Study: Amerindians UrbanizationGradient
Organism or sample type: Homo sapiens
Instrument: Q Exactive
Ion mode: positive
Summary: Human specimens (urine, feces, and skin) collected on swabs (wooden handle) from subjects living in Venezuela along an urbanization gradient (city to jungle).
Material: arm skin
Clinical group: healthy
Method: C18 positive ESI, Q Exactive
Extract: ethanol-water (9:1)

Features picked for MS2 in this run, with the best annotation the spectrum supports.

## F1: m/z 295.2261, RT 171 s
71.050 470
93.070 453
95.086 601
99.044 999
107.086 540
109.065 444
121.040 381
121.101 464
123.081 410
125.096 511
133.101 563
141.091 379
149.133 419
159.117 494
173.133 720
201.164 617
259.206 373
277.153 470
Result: Likely formula C18H30O3 ([M+H]+, ion C18H31O3+). Estimated probability 0.92.
Peaks:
- 71.050: C4H7O+
- 93.070: C7H9+
- 95.086: C7H11+
- 99.044: C5H7O2+ (loss of C13H24O)
- 107.086: C8H11+ (loss of C10H20O3)
- 109.065: C7H9O+ (loss of C11H22O2)
- 141.091: C8H13O2+ (loss of C10H18O)
- 149.133: C11H17+ (loss of C7H14O3)
- 159.117: C12H15+ (loss of C6H16O3)
- 201.164: C15H21+ (loss of C3H10O3)
- 259.206: C18H27O+ (loss of 2 H2O)

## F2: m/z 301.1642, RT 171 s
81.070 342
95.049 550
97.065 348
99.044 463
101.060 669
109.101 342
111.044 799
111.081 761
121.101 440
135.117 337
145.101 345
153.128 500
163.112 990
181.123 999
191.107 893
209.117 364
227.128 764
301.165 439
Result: Best ion formula, uncertain: C15H25O6+. Estimated probability 0.88.
Peaks:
- 81.070: C6H9+
- 95.049: C6H7O+
- 97.065: C6H9O+
- 99.044: C5H7O2+
- 101.060: C5H9O2+
- 109.101: C8H13+ (loss of C7H12O6)
- 111.044: C6H7O2+ (loss of C9H18O4)
- 111.081: C7H11O+ (loss of C8H14O5)
- 135.117: C10H15+ (loss of C5H10O6)
- 145.101: C11H13+ (loss of C4H12O6)
- 153.128: C10H17O+ (loss of C5H8O5)
- 163.112: C11H15O+ (loss of C4H10O5)
- 181.123: C11H17O2+ (loss of C4H8O4)
- 191.107: C12H15O2+ (loss of C3H10O4)
- 209.117: C12H17O3+ (loss of C3H8O3)
- 227.128: C12H19O4+ (loss of C3H6O2)
- 301.165: C15H25O6+ (precursor)

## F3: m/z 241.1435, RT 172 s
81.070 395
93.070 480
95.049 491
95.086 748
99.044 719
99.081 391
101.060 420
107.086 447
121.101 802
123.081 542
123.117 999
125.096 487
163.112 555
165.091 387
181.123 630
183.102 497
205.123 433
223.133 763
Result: Likely formula C13H20O4 ([M+H]+, ion C13H21O4+). Estimated probability 0.75.
Peaks:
- 81.070: C6H9+ (loss of C7H12O4)
- 93.070: C7H9+ (loss of C6H12O4)
- 95.049: C6H7O+ (loss of C7H14O3)
- 95.086: C7H11+ (loss of C6H10O4)
- 99.044: C5H7O2+ (loss of C8H14O2)
- 99.081: C6H11O+ (loss of C7H10O3)
- 101.060: C5H9O2+ (loss of C8H12O2)
- 107.086: C8H11+ (loss of C5H10O4)
- 123.117: C9H15+ (loss of C4H6O4)
- 163.112: C11H15O+ (loss of C2H6O3)
- 165.091: C10H13O2+ (loss of C3H8O2)
- 181.123: C11H17O2+ (loss of C2H4O2)
- 183.102: C10H15O3+ (loss of C3H6O)
- 205.123: C13H17O2+ (loss of 2 H2O)
- 223.133: C13H19O3+ (loss of H2O)

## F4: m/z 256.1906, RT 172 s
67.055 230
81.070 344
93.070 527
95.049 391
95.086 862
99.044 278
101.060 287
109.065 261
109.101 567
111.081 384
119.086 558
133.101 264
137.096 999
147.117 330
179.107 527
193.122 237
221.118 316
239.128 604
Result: Ion formula C14H26NO3+; adduct and structure open. Estimated probability 0.96.
Peaks:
- 67.055: C5H7+ (loss of C9H19NO3)
- 81.070: C6H9+ (loss of C8H17NO3)
- 93.070: C7H9+ (loss of C7H17NO3)
- 95.049: C6H7O+ (loss of C8H19NO2)
- 95.086: C7H11+ (loss of C7H15NO3)
- 99.044: C5H7O2+ (loss of C9H19NO)
- 101.060: C5H9O2+ (loss of C9H17NO)
- 109.065: C7H9O+ (loss of C7H17NO2)
- 109.101: C8H13+ (loss of C6H13NO3)
- 111.081: C7H11O+ (loss of C7H15NO2)
- 119.086: C9H11+ (loss of C5H15NO3)
- 137.096: C9H13O+ (loss of C5H13NO2)
- 147.117: C11H15+ (loss of C3H11NO3)
- 179.107: C11H15O2+ (loss of C3H11NO)
- 193.122: C12H17O2+ (loss of C2H9NO)

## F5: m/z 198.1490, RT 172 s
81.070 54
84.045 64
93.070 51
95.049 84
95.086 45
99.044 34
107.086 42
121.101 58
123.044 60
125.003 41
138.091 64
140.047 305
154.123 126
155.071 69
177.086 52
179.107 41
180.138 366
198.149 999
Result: Ion formula C11H20NO2+; adduct and structure open. Estimated probability 0.93.
Peaks:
- 81.070: C6H9+ (loss of C5H11NO2)
- 84.045: C4H6NO+ (loss of C7H14O)
- 93.070: C7H9+ (loss of C4H11NO2)
- 95.049: C6H7O+ (loss of C5H13NO)
- 95.086: C7H11+ (loss of C4H9NO2)
- 99.044: C5H7O2+ (loss of C6H13N)
- 107.086: C8H11+ (loss of C3H9NO2)
- 138.091: C8H12NO+ (loss of C3H8O)
- 154.123: C9H16NO+ (loss of C2H4O)
- 180.138: C11H18NO+ (loss of H2O)
- 198.149: C11H20NO2+ (precursor)

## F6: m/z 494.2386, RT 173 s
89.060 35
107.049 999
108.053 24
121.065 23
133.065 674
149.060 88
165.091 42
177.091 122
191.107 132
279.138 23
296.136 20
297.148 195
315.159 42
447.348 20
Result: [M+NH4]+ of 1,7-bis(4-hydroxyphenyl)-5-[(2R,3R,4S,5S,6R)-3,4,5-trihydroxy-6-(hydroxymethyl)oxan-2-yl]oxyheptan-3-one (C25H32O9); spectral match. O=C(CCc1ccc(O)cc1)CC(CCc1ccc(O)cc1)OC1OC(CO)C(O)C(O)C1O No standard was run, so an isomer is possible.
Peaks:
- 107.049: C7H7O+
- 121.065: C8H9O+
- 133.065: C9H9O+
- 149.060: C9H9O2+
- 165.091: C10H13O2+
- 177.091: C11H13O2+
- 191.107: C12H15O2+
- 297.148: C19H21O3+ (loss of C6H15NO6)
- 315.159: C19H23O4+ (loss of C6H13NO5)

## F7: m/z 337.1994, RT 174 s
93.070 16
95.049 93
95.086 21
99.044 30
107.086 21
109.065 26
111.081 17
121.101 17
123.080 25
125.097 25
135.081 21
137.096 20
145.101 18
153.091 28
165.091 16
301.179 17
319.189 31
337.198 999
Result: Not annotated.

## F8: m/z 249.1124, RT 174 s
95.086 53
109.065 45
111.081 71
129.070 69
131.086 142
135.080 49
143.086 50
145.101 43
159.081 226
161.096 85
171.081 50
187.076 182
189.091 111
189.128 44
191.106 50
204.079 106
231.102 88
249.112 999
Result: Ion formula C14H17O4+; adduct and structure open. Estimated probability 1.00.
Peaks:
- 95.086: C7H11+ (loss of C7H6O4)
- 109.065: C7H9O+ (loss of C7H8O3)
- 111.081: C7H11O+ (loss of C7H6O3)
- 129.070: C10H9+ (loss of C4H8O4)
- 131.086: C10H11+ (loss of C4H6O4)
- 135.080: C9H11O+ (loss of C5H6O3)
- 143.086: C11H11+ (loss of C3H6O4)
- 145.101: C11H13+ (loss of C3H4O4)
- 159.081: C11H11O+ (loss of C3H6O3)
- 161.096: C11H13O+ (loss of C3H4O3)
- 171.081: C12H11O+ (loss of C2H6O3)
- 187.076: C12H11O2+ (loss of C2H6O2)
- 189.091: C12H13O2+ (loss of C2H4O2)
- 191.106: C12H15O2+ (loss of C2H2O2)
- 204.079: C12H12O3+•
- 231.102: C14H15O3+ (loss of H2O)
- 249.112: C14H17O4+ (precursor)

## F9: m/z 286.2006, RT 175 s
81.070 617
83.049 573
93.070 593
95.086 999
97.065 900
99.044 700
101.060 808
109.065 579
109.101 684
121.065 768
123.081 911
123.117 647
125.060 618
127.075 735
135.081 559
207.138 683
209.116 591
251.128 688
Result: Likely formula C15H24O4 ([M+NH4]+, ion C15H28NO4+). Estimated probability 0.99.
Peaks:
- 81.070: C6H9+
- 83.049: C5H7O+
- 93.070: C7H9+ (loss of C8H19NO4)
- 95.086: C7H11+ (loss of C8H17NO4)
- 97.065: C6H9O+ (loss of C9H19NO3)
- 99.044: C5H7O2+ (loss of C10H21NO2)
- 101.060: C5H9O2+ (loss of C10H19NO2)
- 109.065: C7H9O+ (loss of C8H19NO3)
- 109.101: C8H13+ (loss of C7H15NO4)
- 121.065: C8H9O+ (loss of C7H19NO3)
- 123.117: C9H15+ (loss of C6H13NO4)
- 125.060: C7H9O2+ (loss of C8H19NO2)
- 127.075: C7H11O2+ (loss of C8H17NO2)
- 135.081: C9H11O+ (loss of C6H17NO3)
- 207.138: C13H19O2+ (loss of C2H9NO2)
- 209.116: C12H17O3+ (loss of C3H11NO)

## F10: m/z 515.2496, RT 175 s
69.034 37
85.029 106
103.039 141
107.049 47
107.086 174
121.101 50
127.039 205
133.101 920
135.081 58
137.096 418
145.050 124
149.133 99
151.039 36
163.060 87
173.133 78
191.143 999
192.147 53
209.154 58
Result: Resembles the [M+H]+ spectrum of a known compound (CC1=C(C=CC(C)OC2OC(CO)C(O)C(O)C2OC2OCC(O)(CO)C2O)C(C)(C)CC(=O)C1, m/z 503.2487); the precursor differs by +C. Ion C25H39O11+, neutral C25H38O11. Treat the relationship as a lead only.
Peaks:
- 85.029: C4H5O2+
- 107.049: C7H7O+
- 107.086: C8H11+
- 135.081: C9H11O+
- 137.096: C9H13O+
- 145.050: C6H9O4+
- 149.133: C11H17+
- 173.133: C13H17+
- 191.143: C13H19O+
- 209.154: C13H21O2+

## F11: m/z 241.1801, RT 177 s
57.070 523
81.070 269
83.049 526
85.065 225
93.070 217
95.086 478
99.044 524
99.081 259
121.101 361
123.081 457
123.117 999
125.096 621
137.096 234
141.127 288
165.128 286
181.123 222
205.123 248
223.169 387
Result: Likely formula C14H24O3 ([M+H]+, ion C14H25O3+). Estimated probability 0.76.
Peaks:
- 57.070: C4H9+ (loss of C10H16O3)
- 81.070: C6H9+ (loss of C8H16O3)
- 83.049: C5H7O+ (loss of C9H18O2)
- 85.065: C5H9O+ (loss of C9H16O2)
- 93.070: C7H9+ (loss of C7H16O3)
- 95.086: C7H11+ (loss of C7H14O3)
- 99.044: C5H7O2+ (loss of C9H18O)
- 99.081: C6H11O+ (loss of C8H14O2)
- 123.117: C9H15+ (loss of C5H10O3)
- 137.096: C9H13O+ (loss of C5H12O2)
- 141.127: C9H17O+ (loss of C5H8O2)
- 165.128: C11H17O+ (loss of C3H8O2)
- 181.123: C11H17O2+ (loss of C3H8O)
- 223.169: C14H23O2+ (loss of H2O)

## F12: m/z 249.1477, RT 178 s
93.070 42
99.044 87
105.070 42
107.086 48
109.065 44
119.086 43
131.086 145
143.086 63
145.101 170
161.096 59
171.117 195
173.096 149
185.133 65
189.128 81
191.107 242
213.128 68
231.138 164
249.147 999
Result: Unassigned.

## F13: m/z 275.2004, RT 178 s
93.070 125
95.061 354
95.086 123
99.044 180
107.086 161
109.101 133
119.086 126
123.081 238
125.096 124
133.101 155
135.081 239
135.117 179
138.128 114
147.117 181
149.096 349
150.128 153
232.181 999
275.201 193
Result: Ion formula C18H27O2+; adduct and structure open. Estimated probability 1.00.
Peaks:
- 93.070: C7H9+ (loss of C11H18O2)
- 95.086: C7H11+ (loss of C11H16O2)
- 99.044: C5H7O2+ (loss of C13H20)
- 107.086: C8H11+ (loss of C10H16O2)
- 109.101: C8H13+ (loss of C10H14O2)
- 119.086: C9H11+ (loss of C9H16O2)
- 135.081: C9H11O+ (loss of C9H16O)
- 135.117: C10H15+ (loss of C8H12O2)
- 147.117: C11H15+ (loss of C7H12O2)
- 149.096: C10H13O+ (loss of C8H14O)
- 232.181: C16H24O+•
- 275.201: C18H27O2+ (precursor)

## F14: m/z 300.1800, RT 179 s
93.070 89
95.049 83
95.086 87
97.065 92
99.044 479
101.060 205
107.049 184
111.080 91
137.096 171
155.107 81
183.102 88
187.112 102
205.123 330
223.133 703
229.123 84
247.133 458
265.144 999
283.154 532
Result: Likely formula C15H22O5 ([M+NH4]+, ion C15H26NO5+). Estimated probability 0.96.
Peaks:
- 93.070: C7H9+
- 95.049: C6H7O+
- 95.086: C7H11+
- 97.065: C6H9O+
- 99.044: C5H7O2+
- 101.060: C5H9O2+ (loss of C10H17NO3)
- 107.049: C7H7O+ (loss of C8H19NO4)
- 111.080: C7H11O+ (loss of C8H15NO4)
- 137.096: C9H13O+ (loss of C6H13NO4)
- 155.107: C9H15O2+ (loss of C6H11NO3)
- 183.102: C10H15O3+ (loss of C5H11NO2)
- 187.112: C13H15O+ (loss of C2H11NO4)
- 205.123: C13H17O2+ (loss of C2H9NO3)
- 223.133: C13H19O3+ (loss of C2H7NO2)
- 229.123: C15H17O2+ (loss of H9NO3)
- 247.133: C15H19O3+ (loss of 2 H2O + NH3)
- 265.144: C15H21O4+ (loss of H2O + NH3)
- 283.154: C15H23O5+ (loss of NH3)

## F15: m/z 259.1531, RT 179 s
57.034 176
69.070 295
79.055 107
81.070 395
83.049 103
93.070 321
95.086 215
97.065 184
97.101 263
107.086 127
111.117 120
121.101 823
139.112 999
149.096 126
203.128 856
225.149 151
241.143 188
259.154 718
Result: Likely formula C13H22O5 ([M+H]+, ion C13H23O5+). Estimated probability 0.77.
Peaks:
- 57.034: C3H5O+
- 69.070: C5H9+ (loss of C8H14O5)
- 79.055: C6H7+ (loss of C7H16O5)
- 81.070: C6H9+ (loss of C7H14O5)
- 83.049: C5H7O+ (loss of C8H16O4)
- 93.070: C7H9+ (loss of C6H14O5)
- 95.086: C7H11+ (loss of C6H12O5)
- 97.065: C6H9O+ (loss of C7H14O4)
- 97.101: C7H13+ (loss of C6H10O5)
- 107.086: C8H11+ (loss of C5H12O5)
- 111.117: C8H15+ (loss of C5H8O5)
- 139.112: C9H15O+ (loss of C4H8O4)
- 149.096: C10H13O+ (loss of C3H10O4)
- 203.128: C10H19O4+ (loss of C3H4O)
- 241.143: C13H21O4+ (loss of H2O)
- 259.154: C13H23O5+ (precursor)
Structure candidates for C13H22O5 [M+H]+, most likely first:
- 0.09 10-(oxiran-2-ylmethoxy)-10-oxodecanoic acid, O=C(O)CCCCCCCCC(=O)OCC1CO1
- 0.03 O=C1CCCCCCCCC(=O)OCC(O)CO1 (in silico)
- 0.88 not listed

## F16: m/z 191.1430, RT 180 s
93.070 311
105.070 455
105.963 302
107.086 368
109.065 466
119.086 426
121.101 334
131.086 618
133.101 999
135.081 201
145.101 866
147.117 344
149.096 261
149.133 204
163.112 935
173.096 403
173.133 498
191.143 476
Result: Ion formula C13H19O+; adduct and structure open. Estimated probability 1.00.
Peaks:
- 93.070: C7H9+ (loss of C6H10O)
- 105.070: C8H9+ (loss of C5H10O)
- 107.086: C8H11+ (loss of C5H8O)
- 109.065: C7H9O+ (loss of C6H10)
- 119.086: C9H11+ (loss of C4H8O)
- 131.086: C10H11+ (loss of C3H8O)
- 135.081: C9H11O+ (loss of C4H8)
- 145.101: C11H13+ (loss of C2H6O)
- 147.117: C11H15+ (loss of C2H4O)
- 149.096: C10H13O+ (loss of C3H6)
- 149.133: C11H17+ (loss of C2H2O)
- 163.112: C11H15O+ (loss of C2H4)
- 173.133: C13H17+ (loss of H2O)
- 191.143: C13H19O+ (precursor)

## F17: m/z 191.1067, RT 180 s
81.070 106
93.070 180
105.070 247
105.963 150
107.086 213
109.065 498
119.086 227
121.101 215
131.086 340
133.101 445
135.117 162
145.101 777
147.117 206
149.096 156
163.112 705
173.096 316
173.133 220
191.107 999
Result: Ion formula C12H15O2+; adduct and structure open. Estimated probability 1.00.
Peaks:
- 81.070: C6H9+ (loss of C6H6O2)
- 93.070: C7H9+ (loss of C5H6O2)
- 105.070: C8H9+ (loss of C4H6O2)
- 107.086: C8H11+ (loss of C4H4O2)
- 109.065: C7H9O+ (loss of C5H6O)
- 119.086: C9H11+ (loss of C3H4O2)
- 131.086: C10H11+ (loss of C2H4O2)
- 135.117: C10H15+ (loss of C2O2)
- 145.101: C11H13+ (loss of CH2O2)
- 147.117: C11H15+ (loss of CO2)
- 149.096: C10H13O+ (loss of C2H2O)
- 163.112: C11H15O+ (loss of CO)
- 173.096: C12H13O+ (loss of H2O)
- 191.107: C12H15O2+ (precursor)

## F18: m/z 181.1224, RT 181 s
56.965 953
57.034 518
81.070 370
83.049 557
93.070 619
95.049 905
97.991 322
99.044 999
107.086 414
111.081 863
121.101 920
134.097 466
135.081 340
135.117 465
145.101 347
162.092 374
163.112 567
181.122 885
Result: Ion formula C11H17O2+; adduct and structure open. Estimated probability 0.99.
Peaks:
- 57.034: C3H5O+ (loss of C8H12O)
- 81.070: C6H9+ (loss of C5H8O2)
- 83.049: C5H7O+ (loss of C6H10O)
- 93.070: C7H9+ (loss of C4H8O2)
- 95.049: C6H7O+ (loss of C5H10O)
- 99.044: C5H7O2+ (loss of C6H10)
- 107.086: C8H11+ (loss of C3H6O2)
- 111.081: C7H11O+ (loss of C4H6O)
- 135.081: C9H11O+ (loss of C2H6O)
- 135.117: C10H15+ (loss of CH2O2)
- 145.101: C11H13+ (loss of 2 H2O)
- 163.112: C11H15O+ (loss of H2O)
- 181.122: C11H17O2+ (precursor)

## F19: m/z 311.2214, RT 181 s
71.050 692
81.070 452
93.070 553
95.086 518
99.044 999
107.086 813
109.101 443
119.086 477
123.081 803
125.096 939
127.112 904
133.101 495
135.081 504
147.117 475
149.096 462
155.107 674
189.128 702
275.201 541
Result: Ion formula C18H31O4+; adduct and structure open. Estimated probability 1.00.
Peaks:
- 71.050: C4H7O+
- 81.070: C6H9+
- 93.070: C7H9+
- 95.086: C7H11+
- 99.044: C5H7O2+
- 107.086: C8H11+
- 109.101: C8H13+
- 119.086: C9H11+ (loss of C9H20O4)
- 127.112: C8H15O+ (loss of C10H16O3)
- 135.081: C9H11O+ (loss of C9H20O3)
- 147.117: C11H15+ (loss of C7H16O4)
- 149.096: C10H13O+ (loss of C8H18O3)
- 155.107: C9H15O2+ (loss of C9H16O2)
- 275.201: C18H27O2+ (loss of 2 H2O)

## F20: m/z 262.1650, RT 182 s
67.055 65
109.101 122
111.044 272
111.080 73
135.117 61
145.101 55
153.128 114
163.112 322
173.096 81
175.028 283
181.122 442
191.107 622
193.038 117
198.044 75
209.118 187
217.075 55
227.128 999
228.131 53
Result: Likely formula C12H20O5 ([M+NH4]+, ion C12H24NO5+). Estimated probability 0.97.
Peaks:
- 67.055: C5H7+ (loss of C7H17NO5)
- 109.101: C8H13+ (loss of C4H11NO5)
- 111.044: C6H7O2+ (loss of C6H17NO3)
- 111.080: C7H11O+ (loss of C5H13NO4)
- 135.117: C10H15+ (loss of C2H9NO5)
- 145.101: C11H13+ (loss of CH11NO5)
- 153.128: C10H17O+ (loss of C2H7NO4)
- 163.112: C11H15O+ (loss of CH9NO4)
- 173.096: C12H13O+ (loss of H11NO4)
- 181.122: C11H17O2+ (loss of CH7NO3)
- 191.107: C12H15O2+ (loss of H9NO3)
- 209.118: C12H17O3+ (loss of 2 H2O + NH3)
- 227.128: C12H19O4+ (loss of H2O + NH3)
Structure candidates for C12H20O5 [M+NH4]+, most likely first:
- 0.30 4-Oxododecanedioic acid, O=C(O)CCCCCCCC(=O)CCC(=O)O
- 0.04 6-Oxododecanedioic acid, O=C(O)CCCCCC(=O)CCCCC(=O)O
- 0.66 not listed

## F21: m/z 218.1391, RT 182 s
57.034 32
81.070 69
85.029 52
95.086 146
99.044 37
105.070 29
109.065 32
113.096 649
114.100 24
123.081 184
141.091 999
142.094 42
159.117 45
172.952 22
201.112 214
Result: Ion formula C10H20NO4+; adduct and structure open. Estimated probability 1.00.
Peaks:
- 81.070: C6H9+ (loss of C4H11NO4)
- 85.029: C4H5O2+ (loss of C6H15NO2)
- 95.086: C7H11+ (loss of C3H9NO4)
- 113.096: C7H13O+ (loss of C3H7NO3)
- 141.091: C8H13O2+ (loss of C2H7NO2)
- 201.112: C10H17O4+ (loss of NH3)

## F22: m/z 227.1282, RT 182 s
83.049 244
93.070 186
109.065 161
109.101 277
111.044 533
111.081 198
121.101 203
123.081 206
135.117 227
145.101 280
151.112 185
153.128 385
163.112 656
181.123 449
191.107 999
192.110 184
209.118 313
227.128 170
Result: Ion formula C12H19O4+; adduct and structure open. Possibly formed in the source. Estimated probability 1.00.
Peaks:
- 83.049: C5H7O+ (loss of C7H12O3)
- 93.070: C7H9+ (loss of C5H10O4)
- 109.065: C7H9O+ (loss of C5H10O3)
- 109.101: C8H13+ (loss of C4H6O4)
- 111.044: C6H7O2+ (loss of C6H12O2)
- 111.081: C7H11O+ (loss of C5H8O3)
- 135.117: C10H15+ (loss of C2H4O4)
- 145.101: C11H13+ (loss of CH6O4)
- 151.112: C10H15O+ (loss of C2H4O3)
- 153.128: C10H17O+ (loss of C2H2O3)
- 163.112: C11H15O+ (loss of CH2O2 + H2O)
- 181.123: C11H17O2+ (loss of CH2O2)
- 191.107: C12H15O2+ (loss of 2 H2O)
- 209.118: C12H17O3+ (loss of H2O)
- 227.128: C12H19O4+ (precursor)

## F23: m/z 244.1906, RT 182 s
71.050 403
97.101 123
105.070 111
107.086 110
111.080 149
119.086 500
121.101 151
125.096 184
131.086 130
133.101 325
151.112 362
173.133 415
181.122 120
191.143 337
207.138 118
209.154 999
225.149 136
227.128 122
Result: Likely formula C13H22O3 ([M+NH4]+, ion C13H26NO3+). Estimated probability 0.95.
Peaks:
- 71.050: C4H7O+ (loss of C9H19NO2)
- 97.101: C7H13+ (loss of C6H13NO3)
- 105.070: C8H9+ (loss of C5H17NO3)
- 107.086: C8H11+ (loss of C5H15NO3)
- 111.080: C7H11O+ (loss of C6H15NO2)
- 119.086: C9H11+ (loss of C4H15NO3)
- 131.086: C10H11+ (loss of C3H15NO3)
- 151.112: C10H15O+ (loss of C3H11NO2)
- 173.133: C13H17+ (loss of H9NO3)
- 181.122: C11H17O2+ (loss of C2H9NO)
- 191.143: C13H19O+ (loss of 2 H2O + NH3)
- 209.154: C13H21O2+ (loss of H2O + NH3)

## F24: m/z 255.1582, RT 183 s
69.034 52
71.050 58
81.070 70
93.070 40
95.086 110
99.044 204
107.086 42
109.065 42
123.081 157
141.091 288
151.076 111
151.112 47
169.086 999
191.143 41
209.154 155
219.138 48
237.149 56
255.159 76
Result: Ion formula C14H23O4+; adduct and structure open. Estimated probability 1.00.
Peaks:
- 69.034: C4H5O+ (loss of C10H18O3)
- 71.050: C4H7O+ (loss of C10H16O3)
- 81.070: C6H9+ (loss of C8H14O4)
- 95.086: C7H11+ (loss of C7H12O4)
- 99.044: C5H7O2+ (loss of C9H16O2)
- 107.086: C8H11+ (loss of C6H12O4)
- 109.065: C7H9O+ (loss of C7H14O3)
- 141.091: C8H13O2+ (loss of C6H10O2)
- 151.076: C9H11O2+ (loss of C5H12O2)
- 151.112: C10H15O+ (loss of C4H8O3)
- 169.086: C9H13O3+ (loss of C5H10O)
- 191.143: C13H19O+ (loss of CH2O2 + H2O)
- 209.154: C13H21O2+ (loss of CH2O2)
- 219.138: C14H19O2+ (loss of 2 H2O)
- 237.149: C14H21O3+ (loss of H2O)
- 255.159: C14H23O4+ (precursor)

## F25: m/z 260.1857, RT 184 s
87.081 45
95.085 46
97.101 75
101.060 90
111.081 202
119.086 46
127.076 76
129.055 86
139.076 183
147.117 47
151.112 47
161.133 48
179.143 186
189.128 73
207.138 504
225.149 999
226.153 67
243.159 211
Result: Ion formula C13H26NO4+; adduct and structure open. Estimated probability 1.00.
Peaks:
- 87.081: C5H11O+ (loss of C8H15NO3)
- 95.085: C7H11+ (loss of C6H15NO4)
- 97.101: C7H13+ (loss of C6H13NO4)
- 101.060: C5H9O2+ (loss of C8H17NO2)
- 111.081: C7H11O+ (loss of C6H15NO3)
- 119.086: C9H11+ (loss of C4H15NO4)
- 127.076: C7H11O2+ (loss of C6H15NO2)
- 129.055: C6H9O3+ (loss of C7H17NO)
- 139.076: C8H11O2+ (loss of C5H15NO2)
- 147.117: C11H15+ (loss of C2H11NO4)
- 151.112: C10H15O+ (loss of C3H11NO3)
- 161.133: C12H17+ (loss of CH9NO4)
- 179.143: C12H19O+ (loss of CH7NO3)
- 189.128: C13H17O+ (loss of H9NO3)
- 207.138: C13H19O2+ (loss of 2 H2O + NH3)
- 225.149: C13H21O3+ (loss of H2O + NH3)
- 243.159: C13H23O4+ (loss of NH3)

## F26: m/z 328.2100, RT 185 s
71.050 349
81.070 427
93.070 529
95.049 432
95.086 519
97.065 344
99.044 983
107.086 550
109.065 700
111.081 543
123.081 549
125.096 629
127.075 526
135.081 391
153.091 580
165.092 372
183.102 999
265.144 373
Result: Ion formula C17H30NO5+; adduct and structure open. This ion alone may not settle the call. Estimated probability 0.93.
Peaks:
- 71.050: C4H7O+
- 81.070: C6H9+
- 93.070: C7H9+
- 95.049: C6H7O+
- 95.086: C7H11+
- 97.065: C6H9O+
- 99.044: C5H7O2+
- 107.086: C8H11+
- 109.065: C7H9O+
- 111.081: C7H11O+
- 127.075: C7H11O2+
- 135.081: C9H11O+ (loss of C8H19NO4)
- 153.091: C9H13O2+ (loss of C8H17NO3)
- 165.092: C10H13O2+ (loss of C7H17NO3)
- 183.102: C10H15O3+ (loss of C7H15NO2)
- 265.144: C15H21O4+ (loss of C2H9NO)

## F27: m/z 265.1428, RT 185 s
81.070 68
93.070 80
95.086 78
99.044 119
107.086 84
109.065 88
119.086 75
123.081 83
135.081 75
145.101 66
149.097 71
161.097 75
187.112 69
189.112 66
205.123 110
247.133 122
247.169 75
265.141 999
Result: Unknown.

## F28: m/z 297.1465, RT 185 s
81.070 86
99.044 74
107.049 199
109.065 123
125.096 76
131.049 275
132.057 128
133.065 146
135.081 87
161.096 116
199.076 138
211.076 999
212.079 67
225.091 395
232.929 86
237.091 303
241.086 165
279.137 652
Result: Likely formula C19H20O3 ([M+H]+, ion C19H21O3+). Estimated probability 0.97.
Peaks:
- 81.070: C6H9+
- 99.044: C5H7O2+ (loss of C14H14O)
- 107.049: C7H7O+ (loss of C12H14O2)
- 109.065: C7H9O+ (loss of C12H12O2)
- 131.049: C9H7O+ (loss of C10H14O2)
- 132.057: C9H8O+•
- 133.065: C9H9O+ (loss of C10H12O2)
- 135.081: C9H11O+ (loss of C10H10O2)
- 161.096: C11H13O+ (loss of C8H8O2)
- 199.076: C13H11O2+ (loss of C6H10O)
- 211.076: C14H11O2+ (loss of C5H10O)
- 225.091: C15H13O2+ (loss of C4H8O)
- 237.091: C16H13O2+ (loss of C3H8O)
- 241.086: C15H13O3+ (loss of C4H8)
- 279.137: C19H19O2+ (loss of H2O)
Structure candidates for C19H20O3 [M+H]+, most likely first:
- 0.06 Acerogenin L, O=C1CCCCc2ccc(cc2)Oc2cc(ccc2O)CC1
- 0.04 Oc1ccc2cc1Oc1ccc(cc1)CCC(O)CCC=C2 (in silico)
- 0.90 not listed

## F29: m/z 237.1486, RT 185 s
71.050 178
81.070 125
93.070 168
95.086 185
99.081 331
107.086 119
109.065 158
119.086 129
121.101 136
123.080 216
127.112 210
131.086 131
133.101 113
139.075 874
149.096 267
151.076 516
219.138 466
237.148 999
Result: Ion formula C14H21O3+; adduct and structure open. Estimated probability 1.00.
Peaks:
- 71.050: C4H7O+ (loss of C10H14O2)
- 81.070: C6H9+ (loss of C8H12O3)
- 93.070: C7H9+ (loss of C7H12O3)
- 95.086: C7H11+ (loss of C7H10O3)
- 99.081: C6H11O+ (loss of C8H10O2)
- 107.086: C8H11+ (loss of C6H10O3)
- 109.065: C7H9O+ (loss of C7H12O2)
- 119.086: C9H11+ (loss of C5H10O3)
- 127.112: C8H15O+ (loss of C6H6O2)
- 131.086: C10H11+ (loss of C4H10O3)
- 139.075: C8H11O2+ (loss of C6H10O)
- 149.096: C10H13O+ (loss of C4H8O2)
- 151.076: C9H11O2+ (loss of C5H10O)
- 219.138: C14H19O2+ (loss of H2O)
- 237.148: C14H21O3+ (precursor)
